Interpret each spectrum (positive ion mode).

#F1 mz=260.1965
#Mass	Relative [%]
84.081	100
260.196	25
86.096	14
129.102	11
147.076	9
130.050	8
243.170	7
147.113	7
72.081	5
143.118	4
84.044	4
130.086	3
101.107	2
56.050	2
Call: Ion formula C12H26N3O3+; adduct and structure open. Likely class: Carboxylic acids and derivatives. Confidence 1.00. Elutes at 1.1 min.
Assigned peaks: 260.196 precursor | 243.170 C12H23N2O3+ (loss of NH3) | 147.113 C6H15N2O2+ | 147.076 C5H11N2O3+ | 130.050 C5H8NO3+ | 129.102 C6H13N2O+ | 86.096 C5H12N+ | 84.081 C5H10N+ | 72.081 C4H10N+

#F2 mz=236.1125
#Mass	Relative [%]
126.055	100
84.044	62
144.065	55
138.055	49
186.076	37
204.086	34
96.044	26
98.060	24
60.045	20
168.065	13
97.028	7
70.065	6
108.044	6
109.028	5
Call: Formula C9H17NO6, ion [M+H]+. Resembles Methyl 2-acetamido-2-deoxy-beta-D-glucopyranoside (COC1OC(CO)C(O)C(O)C1NC(C)=O) but not peak for peak; possibly an isomer. (Organic oxygen compounds / Organooxygen compounds). Elutes at 1.1 min.
Assigned peaks: 204.086 C8H14NO5+ (loss of CH4O) | 186.076 C8H12NO4+ (loss of CH6O2) | 168.065 C8H10NO3+ (loss of CH8O3) | 144.065 C6H10NO3+ (loss of C3H8O3) | 138.055 C7H8NO2+ (loss of C2H10O4) | 126.055 C6H8NO2+ | 96.044 C5H6NO+ | 84.044 C4H6NO+

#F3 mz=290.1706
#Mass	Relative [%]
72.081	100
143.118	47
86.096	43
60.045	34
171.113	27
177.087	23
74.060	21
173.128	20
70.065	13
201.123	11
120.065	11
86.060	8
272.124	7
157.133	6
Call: Ion C12H24N3O5+, likely [M+H]+ of C12H23N3O5; structure open. Confidence 0.96. Elutes at 1.2 min.
Possible structures for C12H23N3O5 [M+H]+ (probability): Gly-Thr-Ile, CCC(C)C(NC(=O)C(NC(=O)CN)C(C)O)C(=O)O (8%) | Ser-Ala-Ile, CCC(C)C(NC(=O)C(C)NC(=O)C(N)CO)C(=O)O (4%) | Gly-Ile-Thr, CCC(C)C(NC(=O)CN)C(=O)NC(C(=O)O)C(C)O (4%) | something else (84%)
Assigned peaks: 201.123 C9H17N2O3+ (loss of C3H7NO2) | 177.087 C6H13N2O4+ | 173.128 C8H17N2O2+ | 171.113 C8H15N2O2+ | 157.133 C8H17N2O+ | 143.118 C7H15N2O+ | 120.065 C4H10NO3+ | 86.096 C5H12N+ | 86.060 C4H8NO+ | 74.060 C3H8NO+ | 72.081 C4H10N+ | 70.065 C4H8N+ | 60.045 C2H6NO+

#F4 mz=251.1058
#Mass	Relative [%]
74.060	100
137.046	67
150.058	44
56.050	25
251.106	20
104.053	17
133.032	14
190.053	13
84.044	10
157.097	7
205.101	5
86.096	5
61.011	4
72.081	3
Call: Ion formula C9H19N2O4S+; adduct and structure open. Likely class: Carboxylic acids and derivatives. Confidence 0.99. Elutes at 1.2 min.
Assigned peaks: 251.106 precursor | 205.101 C8H17N2O2S+ (loss of CH2O2) | 190.053 C7H12NO3S+ (loss of C2H7NO) | 157.097 C7H13N2O2+ (loss of C2H6O2S) | 150.058 C5H12NO2S+ | 133.032 C5H9O2S+ | 104.053 C4H10NS+ | 86.096 C5H12N+ | 84.044 C4H6NO+ | 74.060 C3H8NO+ | 56.050 C3H6N+

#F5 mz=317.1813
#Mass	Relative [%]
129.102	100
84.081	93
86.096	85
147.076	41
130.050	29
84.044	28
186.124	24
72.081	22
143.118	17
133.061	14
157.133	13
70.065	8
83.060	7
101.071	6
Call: Ion C13H25N4O5+, likely [M+H]+ of C13H24N4O5; structure open. Confidence 0.99. Elutes at 1.2 min.
Possible structures for C13H24N4O5 [M+H]+ (probability): Gly-Ile-Gln, CCC(C)C(NC(=O)CN)C(=O)NC(CCC(N)=O)C(=O)O (9%) | Gly-Leu-Gln, CC(C)CC(NC(=O)CN)C(=O)NC(CCC(N)=O)C(=O)O (5%) | Leu-Ala-Asn, CC(C)CC(N)C(=O)NC(C)C(=O)NC(CC(N)=O)C(=O)O (4%) | something else (82%)
Assigned peaks: 186.124 C8H16N3O2+ | 157.133 C8H17N2O+ | 147.076 C5H11N2O3+ | 143.118 C7H15N2O+ | 133.061 C4H9N2O3+ | 130.050 C5H8NO3+ | 129.102 C6H13N2O+ | 101.071 C4H9N2O+ | 86.096 C5H12N+ | 84.081 C5H10N+ | 84.044 C4H6NO+ | 83.060 C4H7N2+ | 72.081 C4H10N+ | 70.065 C4H8N+

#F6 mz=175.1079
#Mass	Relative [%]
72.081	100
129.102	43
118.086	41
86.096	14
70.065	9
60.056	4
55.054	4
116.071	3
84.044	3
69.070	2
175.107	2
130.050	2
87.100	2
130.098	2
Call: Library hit: Gly-Val; C7H14N2O3; [M+H]+; CC(C)C(NC(=O)CN)C(=O)O. Class: Organic acids and derivatives > Carboxylic acids and derivatives. Elutes at 1.2 min.
Assigned peaks: 175.107 precursor | 129.102 C6H13N2O+ (loss of CH2O2) | 118.086 C5H12NO2+ from *NC(C(=O)O)C(C)C | 116.071 C5H10NO2+ from *NC(C(=O)O)C(C)C | 86.096 C5H12N+ (loss of C2H3NO3) | 84.044 C4H6NO+ (loss of C3H9NO2) | 72.081 C4H10N+ valine immonium | 70.065 C4H8N+ | 55.054 C4H7+

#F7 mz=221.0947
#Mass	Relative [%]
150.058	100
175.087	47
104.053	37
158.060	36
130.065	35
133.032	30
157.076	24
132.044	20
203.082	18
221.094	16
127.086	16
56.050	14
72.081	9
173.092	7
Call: Ion C8H17N2O3S+, likely [M+H]+ of C8H16N2O3S; structure open. Likely class: Carboxylic acids and derivatives. Confidence 0.98. Elutes at 1.2 min.
Possible structures for C8H16N2O3S [M+H]+ (probability): Alanyl-methionine, CSCCC(NC(=O)C(C)N)C(=O)O (30%) | something else (70%)
Assigned peaks: 221.094 precursor | 173.092 C7H13N2O3+ (loss of CH4S) | 150.058 C5H12NO2S+ (loss of C3H5NO) | 133.032 C5H9O2S+ (loss of C3H8N2O) | 127.086 C6H11N2O+ (loss of C2H6O2S) | 104.053 C4H10NS+ | 72.081 C4H10N+ | 56.050 C3H6N+

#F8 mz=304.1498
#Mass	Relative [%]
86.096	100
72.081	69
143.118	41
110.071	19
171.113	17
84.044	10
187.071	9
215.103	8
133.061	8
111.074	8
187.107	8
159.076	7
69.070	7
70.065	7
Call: Ion C12H22N3O6+, likely [M+H]+ of C12H21N3O6; structure open. Confidence 0.99. Elutes at 1.2 min.
Possible structures for C12H21N3O6 [M+H]+ (probability): Val-Ala-Asp, CC(NC(=O)C(N)C(C)C)C(=O)NC(CC(=O)O)C(=O)O (10%) | Gly-Ile-Asp, CCC(C)C(NC(=O)CN)C(=O)NC(CC(=O)O)C(=O)O (4%) | something else (86%)
Assigned peaks: 215.103 C9H15N2O4+ (loss of C3H7NO2) | 187.107 C8H15N2O3+ | 187.071 C7H11N2O4+ | 171.113 C8H15N2O2+ | 159.076 C6H11N2O3+ | 143.118 C7H15N2O+ | 133.061 C4H9N2O3+ | 110.071 C5H8N3+ | 86.096 C5H12N+ | 84.044 C4H6NO+ | 72.081 C4H10N+ | 70.065 C4H8N+ | 69.070 C5H9+

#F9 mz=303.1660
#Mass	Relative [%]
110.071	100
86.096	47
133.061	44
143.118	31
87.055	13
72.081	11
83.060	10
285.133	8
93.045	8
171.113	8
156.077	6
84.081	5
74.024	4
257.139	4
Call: Ion C12H23N4O5+, likely [M+H]+ of C12H22N4O5; structure open. Confidence 0.99. Elutes at 1.2 min.
Assigned peaks: 171.113 C8H15N2O2+ | 156.077 C6H10N3O2+ | 143.118 C7H15N2O+ | 133.061 C4H9N2O3+ | 110.071 C5H8N3+ | 93.045 C5H5N2+ | 87.055 C3H7N2O+ | 86.096 C5H12N+ | 84.081 C5H10N+ | 83.060 C4H7N2+ | 74.024 C2H4NO2+ | 72.081 C4H10N+

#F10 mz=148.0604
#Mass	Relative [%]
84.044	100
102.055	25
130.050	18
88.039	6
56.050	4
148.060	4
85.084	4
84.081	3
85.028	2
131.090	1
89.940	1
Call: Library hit: glutamic acid; C5H9NO4; [M+H]+; OC(=O)CCC(N)C(=O)O. Belongs to Organic acids and derivatives > Carboxylic acids and derivatives. Elutes at 1.3 min.
Assigned peaks: 148.060 precursor | 130.050 C5H8NO3+ (loss of H2O) | 102.055 C4H8NO2+ (loss of CH2O2) | 85.028 C4H5O2+ (loss of CH5NO2) | 84.044 C4H6NO+ (loss of CH2O2 + H2O) | 56.050 C3H6N+ (loss of C2H4O4)

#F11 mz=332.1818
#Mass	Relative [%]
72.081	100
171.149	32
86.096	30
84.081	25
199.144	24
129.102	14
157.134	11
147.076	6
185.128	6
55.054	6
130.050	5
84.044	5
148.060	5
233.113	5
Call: Ion C14H26N3O6+, likely [M+H]+ of C14H25N3O6; structure open. Confidence 1.00. Elutes at 1.3 min.
Possible structures for C14H25N3O6 [M+H]+ (probability): Val-Val-Asp, CC(C)C(N)C(=O)NC(C(=O)NC(CC(=O)O)C(=O)O)C(C)C (16%) | something else (84%)
Assigned peaks: 233.113 C9H17N2O5+ (loss of C5H9NO) | 199.144 C10H19N2O2+ | 185.128 C9H17N2O2+ | 171.149 C9H19N2O+ | 157.134 C8H17N2O+ | 148.060 C5H10NO4+ | 147.076 C5H11N2O3+ | 130.050 C5H8NO3+ | 129.102 C6H13N2O+ | 86.096 C5H12N+ | 84.081 C5H10N+ | 84.044 C4H6NO+ | 72.081 C4H10N+ | 55.054 C4H7+

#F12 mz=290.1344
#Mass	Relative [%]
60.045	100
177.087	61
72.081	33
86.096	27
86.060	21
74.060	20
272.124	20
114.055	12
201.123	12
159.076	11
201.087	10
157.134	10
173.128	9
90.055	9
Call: Ion C11H20N3O6+, likely [M+H]+ of C11H19N3O6; structure open. Confidence 0.99. Elutes at 1.3 min.
Possible structures for C11H19N3O6 [M+H]+ (probability): CC(=O)NC(C)C(=O)NC(CO)C(=O)NC(C)C(=O)O (in silico) (22%) | something else (78%)
Assigned peaks: 272.124 C11H18N3O5+ (loss of H2O) | 201.123 C9H17N2O3+ (loss of C2H3NO3) | 201.087 C8H13N2O4+ (loss of C3H7NO2) | 177.087 C6H13N2O4+ | 173.128 C8H17N2O2+ | 159.076 C6H11N2O3+ | 157.134 C8H17N2O+ | 114.055 C5H8NO2+ | 90.055 C3H8NO2+ | 86.096 C5H12N+ | 86.060 C4H8NO+ | 74.060 C3H8NO+ | 72.081 C4H10N+ | 60.045 C2H6NO+

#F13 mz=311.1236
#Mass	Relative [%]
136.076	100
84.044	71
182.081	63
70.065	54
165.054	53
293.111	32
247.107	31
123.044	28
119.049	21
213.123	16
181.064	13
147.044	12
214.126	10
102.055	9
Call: Level 3: C14H18N2O6 | [M+H]+ | Glutamyltyrosine or isomer | NC(CCC(=O)NC(Cc1ccc(O)cc1)C(=O)O)C(=O)O The spectrum does not separate it from alpha-Glutamyl-Tyrosine (NC(CCC(=O)O)C(=O)NC(Cc1ccc(O)cc1)C(=O)O). (Carboxylic acids and derivatives). Elutes at 1.3 min.
Assigned peaks: 182.081 C9H12NO3+ | 165.054 C9H9O3+ | 147.044 C9H7O2+ | 136.076 C8H10NO+ | 123.044 C7H7O2+ | 119.049 C8H7O+ | 84.044 C4H6NO+

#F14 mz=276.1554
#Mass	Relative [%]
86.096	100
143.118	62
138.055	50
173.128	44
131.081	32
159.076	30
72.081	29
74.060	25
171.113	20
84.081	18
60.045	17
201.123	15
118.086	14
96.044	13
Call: Ion C11H22N3O5+, likely [M+H]+ of C11H21N3O5; structure open. Confidence 0.99. Elutes at 1.4 min.
Possible structures for C11H21N3O5 [M+H]+ (probability): Gly-Ile-Ser, CCC(C)C(NC(=O)CN)C(=O)NC(CO)C(=O)O (9%) | Gly-Val-Thr, CC(C)C(NC(=O)CN)C(=O)NC(C(=O)O)C(C)O (3%) | Gly-Leu-Ser, CC(C)CC(NC(=O)CN)C(=O)NC(CO)C(=O)O (3%) | something else (85%)
Assigned peaks: 201.123 C9H17N2O3+ (loss of C2H5NO2) | 173.128 C8H17N2O2+ | 171.113 C8H15N2O2+ | 159.076 C6H11N2O3+ | 143.118 C7H15N2O+ | 138.055 C7H8NO2+ | 131.081 C5H11N2O2+ | 118.086 C5H12NO2+ | 96.044 C5H6NO+ | 86.096 C5H12N+ | 84.081 C5H10N+ | 74.060 C3H8NO+ | 72.081 C4H10N+ | 60.045 C2H6NO+

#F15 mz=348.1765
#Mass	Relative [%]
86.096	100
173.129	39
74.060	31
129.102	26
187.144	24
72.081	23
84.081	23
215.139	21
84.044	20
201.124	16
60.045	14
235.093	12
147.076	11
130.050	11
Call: Ion C14H26N3O7+, likely [M+H]+ of C14H25N3O7; structure open. Likely class: Polypeptides. Confidence 0.97. Elutes at 1.4 min.
Possible structures for C14H25N3O7 [M+H]+ (probability): Leu-Ser-Glu, CC(C)CC(N)C(=O)NC(CO)C(=O)NC(CCC(=O)O)C(=O)O (14%) | something else (86%)
Assigned peaks: 235.093 C8H15N2O6+ | 215.139 C10H19N2O3+ | 201.124 C9H17N2O3+ | 187.144 C9H19N2O2+ | 173.129 C8H17N2O2+ | 147.076 C5H11N2O3+ | 130.050 C5H8NO3+ | 129.102 C6H13N2O+ | 86.096 C5H12N+ | 84.081 C5H10N+ | 84.044 C4H6NO+ | 74.060 C3H8NO+ | 72.081 C4H10N+ | 60.045 C2H6NO+

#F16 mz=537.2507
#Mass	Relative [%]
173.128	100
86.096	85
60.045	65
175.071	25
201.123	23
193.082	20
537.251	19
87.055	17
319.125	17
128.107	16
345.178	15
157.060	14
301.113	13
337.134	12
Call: Ion C20H37N6O11+, likely [M+H]+ of C20H36N6O11; structure open. Likely class: Polypeptides. Confidence 0.97. Elutes at 1.4 min.
Possible structures for C20H36N6O11 [M+H]+ (probability): CCC(C)C(NC(=O)C(N)CO)C(=O)NCC(=O)NC(CO)C(=O)NC(CO)C(=O)NC(CO)C(=O)O (in silico) (10%) | something else (90%)
Assigned peaks: 537.251 precursor | 337.134 C11H21N4O8+ | 319.125 C11H19N4O7+ | 201.123 C9H17N2O3+ | 193.082 C6H13N2O5+ | 175.071 C6H11N2O4+ | 173.128 C8H17N2O2+ | 157.060 C6H9N2O3+ | 128.107 C7H14NO+ | 87.055 C3H7N2O+ | 86.096 C5H12N+ | 60.045 C2H6NO+

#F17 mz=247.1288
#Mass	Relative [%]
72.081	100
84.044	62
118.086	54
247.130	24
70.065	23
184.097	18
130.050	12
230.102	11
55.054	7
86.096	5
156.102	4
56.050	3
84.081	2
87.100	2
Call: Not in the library, but it fragments like gamma-Glutamylleucine (CC(C)CC(N=C(O)CCC(N)C(=O)O)C(=O)O) offset by -14.0157 = -CH2. 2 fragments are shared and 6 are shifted. Ion C10H19N2O5+, neutral C10H18N2O5. Likely change: one CH2 fewer (demethylated form or lower homolog). The link is tentative. Elutes at 1.4 min.
Assigned peaks: 247.130 precursor | 230.102 C10H16NO5+ (loss of NH3) | 184.097 C9H14NO3+ (loss of CH5NO2) | 156.102 C8H14NO2+ (loss of C2H5NO3) | 130.050 C5H8NO3+ | 118.086 C5H12NO2+ | 86.096 C5H12N+ | 84.044 C4H6NO+ | 72.081 C4H10N+ | 56.050 C3H6N+

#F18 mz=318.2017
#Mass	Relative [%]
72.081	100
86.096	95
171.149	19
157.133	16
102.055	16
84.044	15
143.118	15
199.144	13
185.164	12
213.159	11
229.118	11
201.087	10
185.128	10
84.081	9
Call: Ion C14H28N3O5+, likely [M+H]+ of C14H27N3O5; structure open. Likely class: Polypeptides. Confidence 0.97. Elutes at 1.5 min.
Assigned peaks: 229.118 C10H17N2O4+ (loss of C4H11NO) | 213.159 C11H21N2O2+ | 201.087 C8H13N2O4+ | 199.144 C10H19N2O2+ | 185.164 C10H21N2O+ | 185.128 C9H17N2O2+ | 171.149 C9H19N2O+ | 157.133 C8H17N2O+ | 143.118 C7H15N2O+ | 102.055 C4H8NO2+ | 86.096 C5H12N+ | 84.081 C5H10N+ | 84.044 C4H6NO+ | 72.081 C4H10N+

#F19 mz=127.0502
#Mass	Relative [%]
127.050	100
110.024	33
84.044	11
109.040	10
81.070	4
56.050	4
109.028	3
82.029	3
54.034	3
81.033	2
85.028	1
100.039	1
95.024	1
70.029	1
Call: Neutral formula C5H6N2O2 ([M+H]+); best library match Thymine, SMILES Cc1cnc(O)nc1O. Class: Organoheterocyclic compounds > Diazines. Elutes at 1.5 min.
Assigned peaks: 127.050 precursor | 110.024 C5H4NO2+ (loss of NH3) | 109.040 C5H5N2O+ (loss of H2O) | 84.044 C4H6NO+ (loss of HNCO) | 82.029 C4H4NO+ (loss of CH3NO) | 56.050 C3H6N+ (loss of C2HNO2) | 54.034 C3H4N+ (loss of C2H3NO2)

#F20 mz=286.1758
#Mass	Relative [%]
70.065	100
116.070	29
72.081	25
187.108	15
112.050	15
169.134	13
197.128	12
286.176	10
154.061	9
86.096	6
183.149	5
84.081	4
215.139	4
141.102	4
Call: Ion C13H24N3O4+, likely [M+H]+ of C13H23N3O4; structure open. Confidence 0.98. Elutes at 1.5 min.
Assigned peaks: 286.176 precursor | 215.139 C10H19N2O3+ (loss of C3H5NO) | 197.128 C10H17N2O2+ (loss of C3H7NO2) | 187.108 C8H15N2O3+ (loss of C5H9NO) | 183.149 C10H19N2O+ | 169.134 C9H17N2O+ | 154.061 C6H8N3O2+ | 116.070 C5H10NO2+ | 112.050 C4H6N3O+ | 86.096 C5H12N+ | 84.081 C5H10N+ | 72.081 C4H10N+ | 70.065 C4H8N+

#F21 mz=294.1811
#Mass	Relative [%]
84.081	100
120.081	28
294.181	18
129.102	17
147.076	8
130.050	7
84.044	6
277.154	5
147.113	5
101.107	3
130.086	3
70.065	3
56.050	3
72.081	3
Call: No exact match. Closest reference: a known compound, NCCCCC(NC(=O)Cc1ccccc1)C(=O)O ([M+H]+ 265.1547), shifted by +29.0265 (+CH3N). (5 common, 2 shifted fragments) Ion C15H24N3O3+, neutral C15H23N3O3. Treat the relationship as a lead only. Elutes at 1.6 min.
Assigned peaks: 294.181 precursor | 277.154 C15H21N2O3+ (loss of NH3) | 147.113 C6H15N2O2+ | 130.086 C6H12NO2+ | 129.102 C6H13N2O+ | 120.081 C8H10N+ | 101.107 C5H13N2+ | 84.081 C5H10N+ | 56.050 C3H6N+

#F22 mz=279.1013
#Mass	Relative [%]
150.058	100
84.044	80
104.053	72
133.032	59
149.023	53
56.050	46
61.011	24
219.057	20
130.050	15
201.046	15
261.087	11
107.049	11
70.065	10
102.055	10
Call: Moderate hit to gamma-Glutamylmethionine, CSCCC(N=C(O)CCC(N)C(=O)O)C(=O)O; C10H18N2O5S as [M+H]+. The formula is firmer than the structure. Belongs to Organic acids and derivatives > Carboxylic acids and derivatives. Elutes at 1.7 min.
Assigned peaks: 150.058 C5H12NO2S+ | 133.032 C5H9O2S+ | 130.050 C5H8NO3+ | 104.053 C4H10NS+ | 102.055 C4H8NO2+ | 84.044 C4H6NO+ | 61.011 C2H5S+ | 56.050 C3H6N+

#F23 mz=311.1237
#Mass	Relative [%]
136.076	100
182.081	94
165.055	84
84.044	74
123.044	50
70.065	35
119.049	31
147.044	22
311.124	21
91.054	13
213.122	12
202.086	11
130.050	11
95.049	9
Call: [M+H]+ of Glutamyltyrosine (C14H18N2O6); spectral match. NC(CCC(=O)NC(Cc1ccc(O)cc1)C(=O)O)C(=O)O. Elutes at 1.7 min.
Assigned peaks: 311.124 precursor | 202.086 C12H12NO2+ | 182.081 C9H12NO3+ from *NC(Cc1ccc(O)cc1)C(=O)O | 165.055 C9H9O3+ from *C(Cc1ccc(O)cc1)C(=O)O | 147.044 C9H7O2+ | 136.076 C8H10NO+ tyrosine immonium | 130.050 C5H8NO3+ from *C(=O)CCC(N)C(=O)O | 123.044 C7H7O2+ | 119.049 C8H7O+ | 95.049 C6H7O+ from *c1ccc(O)cc1 | 91.054 C7H7+ benzyl/tropylium | 84.044 C4H6NO+

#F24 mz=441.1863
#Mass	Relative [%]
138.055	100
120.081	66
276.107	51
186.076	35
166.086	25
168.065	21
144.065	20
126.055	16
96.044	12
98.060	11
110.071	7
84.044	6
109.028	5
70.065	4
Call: Ion C20H29N2O9+, likely [M+H]+ of C20H28N2O9; structure open. Confidence 0.99. Elutes at 1.7 min.
Assigned peaks: 276.107 C11H18NO7+ | 186.076 C8H12NO4+ | 168.065 C8H10NO3+ | 166.086 C9H12NO2+ | 144.065 C6H10NO3+ | 138.055 C7H8NO2+ | 126.055 C6H8NO2+ | 120.081 C8H10N+ | 109.028 C6H5O2+ | 98.060 C5H8NO+ | 96.044 C5H6NO+ | 84.044 C4H6NO+ | 70.065 C4H8N+

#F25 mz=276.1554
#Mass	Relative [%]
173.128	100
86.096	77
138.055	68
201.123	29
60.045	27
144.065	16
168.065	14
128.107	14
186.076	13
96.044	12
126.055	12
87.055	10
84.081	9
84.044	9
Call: Ion C11H22N3O5+, likely [M+H]+ of C11H21N3O5; structure open. Confidence 0.98. Elutes at 1.8 min.
Possible structures for C11H21N3O5 [M+H]+ (probability): Ser-Ile-Gly, CCC(C)C(NC(=O)C(N)CO)C(=O)NCC(=O)O (15%) | Ser-Leu-Gly, CC(C)CC(NC(=O)C(N)CO)C(=O)NCC(=O)O (3%) | something else (82%)
Assigned peaks: 201.123 C9H17N2O3+ (loss of C2H5NO2) | 186.076 C8H12NO4+ (loss of C3H10N2O) | 173.128 C8H17N2O2+ | 168.065 C8H10NO3+ | 144.065 C6H10NO3+ | 138.055 C7H8NO2+ | 128.107 C7H14NO+ | 126.055 C6H8NO2+ | 96.044 C5H6NO+ | 87.055 C3H7N2O+ | 86.096 C5H12N+ | 84.081 C5H10N+ | 84.044 C4H6NO+ | 60.045 C2H6NO+

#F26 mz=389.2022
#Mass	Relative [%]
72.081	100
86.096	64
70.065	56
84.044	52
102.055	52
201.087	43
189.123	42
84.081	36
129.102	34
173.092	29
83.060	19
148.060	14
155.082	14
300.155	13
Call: Ion C16H29N4O7+, likely [M+H]+ of C16H28N4O7; structure open. Likely class: Polypeptides. Confidence 0.98. Elutes at 1.8 min.
Assigned peaks: 300.155 C13H22N3O5+ (loss of C3H7NO2) | 201.087 C8H13N2O4+ | 189.123 C8H17N2O3+ | 173.092 C7H13N2O3+ | 155.082 C7H11N2O2+ | 148.060 C5H10NO4+ | 129.102 C6H13N2O+ | 102.055 C4H8NO2+ | 86.096 C5H12N+ | 84.081 C5H10N+ | 84.044 C4H6NO+ | 83.060 C4H7N2+ | 72.081 C4H10N+ | 70.065 C4H8N+

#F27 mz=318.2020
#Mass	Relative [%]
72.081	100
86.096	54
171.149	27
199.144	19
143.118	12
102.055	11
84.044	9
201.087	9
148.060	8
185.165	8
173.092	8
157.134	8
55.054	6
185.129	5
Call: Ion C14H28N3O5+, likely [M+H]+ of C14H27N3O5; structure open. Confidence 1.00. Elutes at 1.8 min.
Assigned peaks: 201.087 C8H13N2O4+ | 199.144 C10H19N2O2+ | 185.165 C10H21N2O+ | 185.129 C9H17N2O2+ | 173.092 C7H13N2O3+ | 171.149 C9H19N2O+ | 157.134 C8H17N2O+ | 148.060 C5H10NO4+ | 143.118 C7H15N2O+ | 102.055 C4H8NO2+ | 86.096 C5H12N+ | 84.044 C4H6NO+ | 72.081 C4H10N+ | 55.054 C4H7+

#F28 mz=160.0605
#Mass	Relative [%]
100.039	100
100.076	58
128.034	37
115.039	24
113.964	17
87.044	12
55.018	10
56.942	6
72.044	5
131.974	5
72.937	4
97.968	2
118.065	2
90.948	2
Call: Ion C6H10NO4+, likely [M+H]+ of C6H9NO4; structure open. Confidence 0.96. Elutes at 2.0 min.
Possible structures for C6H9NO4 [M+H]+ (probability): COC(=O)CCC(=O)C(N)=O (in silico) (17%) | something else (83%)
Assigned peaks: 128.034 C5H6NO3+ (loss of CH4O) | 115.039 C5H7O3+ (loss of CH3NO) | 100.039 C4H6NO2+ (loss of C2H4O2) | 87.044 C4H7O2+ (loss of C2H3NO2) | 72.044 C3H6NO+ (loss of C3H4O3) | 55.018 C3H3O+

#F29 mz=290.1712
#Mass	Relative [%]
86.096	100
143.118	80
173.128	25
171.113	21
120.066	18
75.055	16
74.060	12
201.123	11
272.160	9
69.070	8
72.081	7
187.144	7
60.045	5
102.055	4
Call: Ion C12H24N3O5+, likely [M+H]+ of C12H23N3O5; structure open. Confidence 1.00. Elutes at 2.3 min.
Possible structures for C12H23N3O5 [M+H]+ (probability): Gly-Ile-Thr, CCC(C)C(NC(=O)CN)C(=O)NC(C(=O)O)C(C)O (23%) | Gly-Leu-Thr, CC(C)CC(NC(=O)CN)C(=O)NC(C(=O)O)C(C)O (5%) | something else (72%)
Assigned peaks: 272.160 C12H22N3O4+ (loss of H2O) | 201.123 C9H17N2O3+ (loss of C3H7NO2) | 187.144 C9H19N2O2+ | 173.128 C8H17N2O2+ | 171.113 C8H15N2O2+ | 143.118 C7H15N2O+ | 120.066 C4H10NO3+ | 102.055 C4H8NO2+ | 86.096 C5H12N+ | 75.055 C2H7N2O+ | 74.060 C3H8NO+ | 72.081 C4H10N+ | 69.070 C5H9+ | 60.045 C2H6NO+

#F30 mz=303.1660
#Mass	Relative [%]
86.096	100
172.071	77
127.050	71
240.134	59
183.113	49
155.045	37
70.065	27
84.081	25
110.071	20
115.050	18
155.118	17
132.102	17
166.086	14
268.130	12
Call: Ion C12H23N4O5+, likely [M+H]+ of C12H22N4O5; structure open. Confidence 0.99. Elutes at 2.4 min.
Possible structures for C12H22N4O5 [M+H]+ (probability): Gly-Asn-Ile, CCC(C)C(NC(=O)C(CC(N)=O)NC(=O)CN)C(=O)O (26%) | Neuromedin B (1-3), CC(C)CC(NC(=O)C(CC(N)=O)NC(=O)CN)C(=O)O (3%) | something else (71%)
Assigned peaks: 268.130 C12H18N3O4+ (loss of H2O + NH3) | 240.134 C11H18N3O3+ (loss of CH5NO2) | 183.113 C9H15N2O2+ | 172.071 C6H10N3O3+ | 166.086 C9H12NO2+ | 155.118 C8H15N2O+ | 155.045 C6H7N2O3+ | 132.102 C6H14NO2+ | 127.050 C5H7N2O2+ | 115.050 C4H7N2O2+ | 110.071 C5H8N3+ | 86.096 C5H12N+ | 84.081 C5H10N+ | 70.065 C4H8N+

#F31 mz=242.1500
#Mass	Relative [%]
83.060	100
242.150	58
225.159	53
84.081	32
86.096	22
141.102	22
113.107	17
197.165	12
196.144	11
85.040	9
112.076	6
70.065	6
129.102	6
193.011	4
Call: Ion formula C11H20N3O3+; adduct and structure open. This ion alone may not settle the call. Confidence 0.94. Elutes at 2.5 min.
Assigned peaks: 242.150 precursor | 196.144 C10H18N3O+ (loss of CH2O2) | 141.102 C7H13N2O+ | 129.102 C6H13N2O+ | 113.107 C6H13N2+ | 112.076 C6H10NO+ | 86.096 C5H12N+ | 85.040 C3H5N2O+ | 84.081 C5H10N+ | 83.060 C4H7N2+ | 70.065 C4H8N+

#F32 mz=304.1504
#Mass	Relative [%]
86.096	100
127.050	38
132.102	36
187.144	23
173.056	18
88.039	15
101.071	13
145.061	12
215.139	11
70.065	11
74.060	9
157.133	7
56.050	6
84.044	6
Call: Ion C12H22N3O6+, likely [M+H]+ of C12H21N3O6; structure open. Confidence 0.99. Elutes at 2.5 min.
Possible structures for C12H21N3O6 [M+H]+ (probability): Gly-Asp-Leu, CC(C)CC(NC(=O)C(CC(=O)O)NC(=O)CN)C(=O)O (11%) | Gly-Asp-Ile, CCC(C)C(NC(=O)C(CC(=O)O)NC(=O)CN)C(=O)O (11%) | something else (78%)
Assigned peaks: 215.139 C10H19N2O3+ (loss of C2H3NO3) | 187.144 C9H19N2O2+ | 173.056 C6H9N2O4+ | 157.133 C8H17N2O+ | 145.061 C5H9N2O3+ | 132.102 C6H14NO2+ | 127.050 C5H7N2O2+ | 101.071 C4H9N2O+ | 88.039 C3H6NO2+ | 86.096 C5H12N+ | 84.044 C4H6NO+ | 74.060 C3H8NO+ | 70.065 C4H8N+ | 56.050 C3H6N+

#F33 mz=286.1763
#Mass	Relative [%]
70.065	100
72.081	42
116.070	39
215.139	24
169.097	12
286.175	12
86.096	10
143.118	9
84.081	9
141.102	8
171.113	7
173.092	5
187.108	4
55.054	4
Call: Ion C13H24N3O4+, likely [M+H]+ of C13H23N3O4; structure open. Confidence 0.99. Elutes at 2.5 min.
Possible structures for C13H23N3O4 [M+H]+ (probability): Ala-Val-Pro, CC(N)C(=O)NC(C(=O)N1CCCC1C(=O)O)C(C)C (30%) | something else (70%)
Assigned peaks: 286.175 precursor | 215.139 C10H19N2O3+ (loss of C3H5NO) | 173.092 C7H13N2O3+ | 171.113 C8H15N2O2+ | 169.097 C8H13N2O2+ | 143.118 C7H15N2O+ | 141.102 C7H13N2O+ | 116.070 C5H10NO2+ | 86.096 C5H12N+ | 84.081 C5H10N+ | 72.081 C4H10N+ | 70.065 C4H8N+

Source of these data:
Species: Mus musculus
MS platform: Q Exactive
Title: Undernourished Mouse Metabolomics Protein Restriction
